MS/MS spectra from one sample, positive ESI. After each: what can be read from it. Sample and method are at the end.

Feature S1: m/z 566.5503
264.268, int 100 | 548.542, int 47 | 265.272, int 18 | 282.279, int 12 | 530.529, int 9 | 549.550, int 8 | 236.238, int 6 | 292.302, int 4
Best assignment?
ceramide; Cer 18:1;O2/18:0; C36H71NO3; [M+H]+. Retention 709 s.
Peaks: 264.268 C18H34N+; 282.279 C18H36NO+; 530.529 C36H68NO+ (loss of 2 H2O)

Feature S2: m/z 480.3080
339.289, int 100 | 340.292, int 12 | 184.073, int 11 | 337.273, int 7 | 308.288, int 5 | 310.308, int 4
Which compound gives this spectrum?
The ion is C23H47NO7P+. Class: Glycerophospholipids. Retention 697 s.
Peaks: 184.073 C5H15NO4P+; 337.273 C21H37O3+; 339.289 C21H39O3+

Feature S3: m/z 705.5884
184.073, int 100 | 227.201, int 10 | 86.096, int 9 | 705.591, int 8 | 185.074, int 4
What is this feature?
Level 3: SM 34:0;O2 | C39H81N2O6P | [M+H]+. Retention 708 s.
Peaks: 86.096 C5H12N+; 184.073 C5H15NO4P+; 227.201 C14H27O2+; 705.591 C39H82N2O6P+ (precursor)

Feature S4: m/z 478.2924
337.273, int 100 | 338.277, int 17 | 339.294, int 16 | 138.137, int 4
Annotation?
[M+H]+ of LPE 18:2, C23H44NO7P (rule-based lipid annotation). Retention 692 s.
Peaks: 337.273 C21H37O3+

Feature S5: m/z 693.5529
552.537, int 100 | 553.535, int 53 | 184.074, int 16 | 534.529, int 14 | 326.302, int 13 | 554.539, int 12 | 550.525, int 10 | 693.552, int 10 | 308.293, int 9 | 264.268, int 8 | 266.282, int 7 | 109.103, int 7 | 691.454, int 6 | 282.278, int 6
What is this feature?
The ion is C37H78N2O7P+. Class: Organic phosphoric acids and derivatives. Retention 711 s.
Peaks: 184.074 C12H10NO+; 264.268 C18H34N+; 282.278 C18H36NO+; 308.293 C20H38NO+; 693.552 C37H78N2O7P+ (precursor)

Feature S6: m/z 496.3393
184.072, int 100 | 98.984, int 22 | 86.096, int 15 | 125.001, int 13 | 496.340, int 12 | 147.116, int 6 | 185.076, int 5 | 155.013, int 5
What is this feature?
The ion is C24H51NO7P+. Class: Glycerophospholipids. Retention 706 s.
Peaks: 86.096 C5H12N+; 98.984 H4O4P+; 147.116 C11H15+; 184.072 C5H15NO4P+; 496.340 C24H51NO7P+ (precursor)

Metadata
Species: Homo sapiens
Acquired on: maXis
This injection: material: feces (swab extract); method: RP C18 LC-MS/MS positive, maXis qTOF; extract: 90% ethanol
Data set: AMG 500 antibiotics 09222016
Keywords: Fecal, American Gut, antibiotic
